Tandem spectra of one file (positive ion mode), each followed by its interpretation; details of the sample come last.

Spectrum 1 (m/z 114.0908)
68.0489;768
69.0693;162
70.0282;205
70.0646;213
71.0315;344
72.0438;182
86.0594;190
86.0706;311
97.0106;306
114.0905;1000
Composition C6H12NO+; not identified further. Possibly formed in the source. RT = 363 s.
Peaks:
  m/z 114.0905 C6H12NO+ precursor
  m/z 86.0594 C4H8NO+
  m/z 72.0438 C3H6NO+
  m/z 70.0646 C4H8N+
  m/z 70.0282 C3H4NO+
  m/z 69.0693 C5H9+
  m/z 68.0489 C4H6N+

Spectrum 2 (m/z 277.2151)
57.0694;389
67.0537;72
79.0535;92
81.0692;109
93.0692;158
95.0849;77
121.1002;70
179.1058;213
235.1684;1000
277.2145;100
Composition C18H29O2+; not identified further. RT = 367 s.
Peaks:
  m/z 277.2145 C18H29O2+ precursor
  m/z 235.1684 C15H23O2+
  m/z 179.1058 C11H15O2+
  m/z 121.1002 C9H13+
  m/z 95.0849 C7H11+
  m/z 93.0692 C7H9+
  m/z 81.0692 C6H9+
  m/z 79.0535 C6H7+
  m/z 67.0537 C5H7+
  m/z 57.0694 C4H9+

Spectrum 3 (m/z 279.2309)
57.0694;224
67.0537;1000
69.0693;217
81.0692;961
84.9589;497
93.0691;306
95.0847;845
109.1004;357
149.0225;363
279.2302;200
Composition C18H31O2+; not identified further. RT = 362 s.
Peaks:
  m/z 279.2302 C18H31O2+ precursor
  m/z 109.1004 C8H13+
  m/z 95.0847 C7H11+
  m/z 93.0691 C7H9+
  m/z 81.0692 C6H9+
  m/z 69.0693 C5H9+
  m/z 67.0537 C5H7+
  m/z 57.0694 C4H9+

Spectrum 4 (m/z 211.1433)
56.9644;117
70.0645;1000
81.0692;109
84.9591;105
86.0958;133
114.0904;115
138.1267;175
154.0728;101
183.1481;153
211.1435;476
Tentative: Cyclo(proline-leucine) (C11H18N2O2, [M+H]+), CC(C)CC1NC(=O)C2CCCN2C1=O, or a close isomer. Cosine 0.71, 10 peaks. RT = 362 s.
Peaks:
  m/z 211.1435 C11H19N2O2+ precursor
  m/z 183.1481 C10H19N2O+
  m/z 154.0728 C7H10N2O2+•
  m/z 138.1267 C9H16N+
  m/z 114.0904 C6H12NO+
  m/z 86.0958 C5H12N+
  m/z 70.0645 C4H8N+

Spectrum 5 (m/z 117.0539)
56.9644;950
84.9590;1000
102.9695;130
Unknown. RT = 366 s

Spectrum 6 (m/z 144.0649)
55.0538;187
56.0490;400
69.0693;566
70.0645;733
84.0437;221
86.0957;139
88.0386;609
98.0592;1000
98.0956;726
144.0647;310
Composition C6H10NO3+; not identified further. RT = 365 s.
Peaks:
  m/z 144.0647 C6H10NO3+ precursor
  m/z 98.0592 C5H8NO+
  m/z 88.0386 C3H6NO2+
  m/z 84.0437 C4H6NO+
  m/z 70.0645 C4H8N+
  m/z 69.0693 C5H9+
  m/z 56.0490 C3H6N+
  m/z 55.0538 C4H7+

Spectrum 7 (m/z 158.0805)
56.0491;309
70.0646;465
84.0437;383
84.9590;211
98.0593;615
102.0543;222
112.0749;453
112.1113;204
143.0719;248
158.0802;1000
Likely formula C7H11NO3 ([M+H]+, ion C7H12NO3+). RT = 368 s.
Candidates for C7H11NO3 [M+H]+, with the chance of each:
  14% N-acetylproline, CC(=O)N1CCCC1C(=O)O
  86% none of these
Peaks:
  m/z 158.0802 C7H12NO3+ precursor
  m/z 112.0749 C6H10NO+
  m/z 102.0543 C4H8NO2+
  m/z 98.0593 C5H8NO+
  m/z 84.0437 C4H6NO+
  m/z 70.0646 C4H8N+
  m/z 56.0491 C3H6N+

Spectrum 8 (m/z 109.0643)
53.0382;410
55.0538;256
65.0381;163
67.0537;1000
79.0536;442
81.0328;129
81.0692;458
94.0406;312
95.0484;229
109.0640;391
Composition C7H9O+; not identified further. RT = 362 s.
Peaks:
  m/z 109.0640 C7H9O+ precursor
  m/z 95.0484 C6H7O+
  m/z 94.0406 C6H6O+•
  m/z 81.0692 C6H9+
  m/z 81.0328 C5H5O+
  m/z 79.0536 C6H7+
  m/z 67.0537 C5H7+
  m/z 65.0381 C5H5+
  m/z 55.0538 C4H7+
  m/z 53.0382 C4H5+

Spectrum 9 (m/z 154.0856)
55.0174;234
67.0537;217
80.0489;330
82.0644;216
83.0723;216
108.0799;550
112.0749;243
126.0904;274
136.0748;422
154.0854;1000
Composition C8H12NO2+; not identified further. RT = 367 s.
Peaks:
  m/z 154.0854 C8H12NO2+ precursor
  m/z 136.0748 C8H10NO+
  m/z 126.0904 C7H12NO+
  m/z 112.0749 C6H10NO+
  m/z 108.0799 C7H10N+
  m/z 82.0644 C5H8N+
  m/z 80.0489 C5H6N+
  m/z 67.0537 C5H7+
  m/z 55.0174 C3H3O+

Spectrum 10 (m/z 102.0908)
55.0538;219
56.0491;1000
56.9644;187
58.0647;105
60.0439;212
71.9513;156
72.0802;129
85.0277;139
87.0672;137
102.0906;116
Composition C5H12NO+; not identified further. RT = 363 s.
Peaks:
  m/z 102.0906 C5H12NO+ precursor
  m/z 72.0802 C4H10N+
  m/z 60.0439 C2H6NO+
  m/z 58.0647 C3H8N+
  m/z 56.0491 C3H6N+
  m/z 55.0538 C4H7+

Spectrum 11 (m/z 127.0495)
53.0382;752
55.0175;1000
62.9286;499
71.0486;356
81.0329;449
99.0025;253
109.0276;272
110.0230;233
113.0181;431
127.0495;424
Composition C5H7N2O2+; not identified further. Class: Diazines. RT = 365 s.
Peaks:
  m/z 127.0495 C5H7N2O2+ precursor
  m/z 110.0230 C5H4NO2+
  m/z 71.0486 C4H7O+
  m/z 55.0175 C3H3O+
  m/z 53.0382 C4H5+

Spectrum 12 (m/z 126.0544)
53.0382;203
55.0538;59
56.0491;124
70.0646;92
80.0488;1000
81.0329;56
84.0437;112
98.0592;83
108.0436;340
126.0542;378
Composition C6H8NO2+; not identified further. RT = 370 s.
Peaks:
  m/z 126.0542 C6H8NO2+ precursor
  m/z 108.0436 C6H6NO+
  m/z 98.0592 C5H8NO+
  m/z 84.0437 C4H6NO+
  m/z 81.0329 C5H5O+
  m/z 80.0488 C5H6N+
  m/z 70.0646 C4H8N+
  m/z 56.0491 C3H6N+
  m/z 55.0538 C4H7+
  m/z 53.0382 C4H5+

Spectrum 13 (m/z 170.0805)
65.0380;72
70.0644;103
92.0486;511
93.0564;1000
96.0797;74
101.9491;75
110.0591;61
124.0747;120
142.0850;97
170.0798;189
Likely formula C8H11NO3 ([M+H]+, ion C8H12NO3+). RT = 370 s.
Candidates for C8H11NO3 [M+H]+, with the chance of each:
  12% pyridoxine, Cc1ncc(CO)c(CO)c1O
  6% 2-hydroxy-1-[1-(2-hydroxyethyl)pyrrol-2-yl]ethanone, O=C(CO)c1cccn1CCO
  4% 7-(hydroxymethyl)-2,3-dihydro-1H-pyrrolizine-1,2-diol, OCc1ccn2c1C(O)C(O)C2
  78% none of these
Peaks:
  m/z 170.0798 C8H12NO3+ precursor
  m/z 142.0850 C7H12NO2+
  m/z 124.0747 C7H10NO+
  m/z 110.0591 C6H8NO+
  m/z 96.0797 C6H10N+
  m/z 93.0564 C6H7N+•
  m/z 92.0486 C6H6N+
  m/z 70.0644 C4H8N+
  m/z 65.0380 C5H5+

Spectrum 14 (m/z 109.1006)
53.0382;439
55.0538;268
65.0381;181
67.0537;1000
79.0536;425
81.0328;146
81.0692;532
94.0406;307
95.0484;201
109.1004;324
Composition C8H13+; not identified further. RT = 364 s.
Peaks:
  m/z 109.1004 C8H13+ precursor
  m/z 81.0692 C6H9+
  m/z 79.0536 C6H7+
  m/z 67.0537 C5H7+
  m/z 65.0381 C5H5+
  m/z 55.0538 C4H7+
  m/z 53.0382 C4H5+

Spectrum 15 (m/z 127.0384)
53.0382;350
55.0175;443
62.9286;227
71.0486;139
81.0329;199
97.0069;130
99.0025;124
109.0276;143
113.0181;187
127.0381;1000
Composition C6H7O3+; not identified further. RT = 370 s.
Peaks:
  m/z 127.0381 C6H7O3+ precursor
  m/z 109.0276 C6H5O2+
  m/z 81.0329 C5H5O+
  m/z 71.0486 C4H7O+
  m/z 55.0175 C3H3O+
  m/z 53.0382 C4H5+

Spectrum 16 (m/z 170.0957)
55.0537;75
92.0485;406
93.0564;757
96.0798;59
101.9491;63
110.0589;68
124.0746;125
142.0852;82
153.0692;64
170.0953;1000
Composition C12H12N+; not identified further. RT = 363 s.
Peaks:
  m/z 170.0953 C12H12N+ precursor
  m/z 153.0692 C12H9+
  m/z 93.0564 C6H7N+•
  m/z 92.0485 C6H6N+
  m/z 55.0537 C4H7+

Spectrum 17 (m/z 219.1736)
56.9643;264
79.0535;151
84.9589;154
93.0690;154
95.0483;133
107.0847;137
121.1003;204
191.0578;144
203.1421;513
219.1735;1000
Composition C15H23O+; not identified further. RT = 368 s.
Candidates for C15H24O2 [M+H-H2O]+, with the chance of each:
  28% 3,5-Di-tert-butyl-4-hydroxybenzyl alcohol, CC(C)(C)c1cc(CO)cc(C(C)(C)C)c1O
  72% none of these
Peaks:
  m/z 219.1735 C15H23O+ precursor
  m/z 203.1421 C14H19O+
  m/z 121.1003 C9H13+
  m/z 107.0847 C8H11+
  m/z 95.0483 C6H7O+
  m/z 93.0690 C7H9+
  m/z 79.0535 C6H7+

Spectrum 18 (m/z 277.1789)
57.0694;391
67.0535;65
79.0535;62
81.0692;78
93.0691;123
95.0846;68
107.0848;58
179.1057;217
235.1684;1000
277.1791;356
Composition C17H25O3+; not identified further. RT = 366 s.
Peaks:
  m/z 277.1791 C17H25O3+ precursor
  m/z 235.1684 C15H23O2+
  m/z 179.1057 C11H15O2+
  m/z 107.0848 C8H11+
  m/z 95.0846 C7H11+
  m/z 93.0691 C7H9+
  m/z 81.0692 C6H9+
  m/z 79.0535 C6H7+
  m/z 67.0535 C5H7+
  m/z 57.0694 C4H9+

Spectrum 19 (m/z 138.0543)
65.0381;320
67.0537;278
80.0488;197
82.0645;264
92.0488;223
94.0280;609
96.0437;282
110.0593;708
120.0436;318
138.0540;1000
Composition C7H8NO2+; not identified further. RT = 369 s.
Peaks:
  m/z 138.0540 C7H8NO2+ precursor
  m/z 120.0436 C7H6NO+
  m/z 110.0593 C6H8NO+
  m/z 96.0437 C5H6NO+
  m/z 94.0280 C5H4NO+
  m/z 92.0488 C6H6N+
  m/z 82.0645 C5H8N+
  m/z 80.0488 C5H6N+
  m/z 67.0537 C5H7+
  m/z 65.0381 C5H5+

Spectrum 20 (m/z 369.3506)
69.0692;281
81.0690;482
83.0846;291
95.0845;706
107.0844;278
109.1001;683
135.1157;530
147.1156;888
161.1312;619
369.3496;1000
Composition C27H45+; not identified further. RT = 369 s.
Peaks:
  m/z 369.3496 C27H45+ precursor
  m/z 161.1312 C12H17+
  m/z 147.1156 C11H15+
  m/z 135.1157 C10H15+
  m/z 109.1001 C8H13+
  m/z 107.0844 C8H11+
  m/z 95.0845 C7H11+
  m/z 83.0846 C6H11+
  m/z 81.0690 C6H9+
  m/z 69.0692 C5H9+

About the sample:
Instrument: Orbitrap Fusion Lumos
Study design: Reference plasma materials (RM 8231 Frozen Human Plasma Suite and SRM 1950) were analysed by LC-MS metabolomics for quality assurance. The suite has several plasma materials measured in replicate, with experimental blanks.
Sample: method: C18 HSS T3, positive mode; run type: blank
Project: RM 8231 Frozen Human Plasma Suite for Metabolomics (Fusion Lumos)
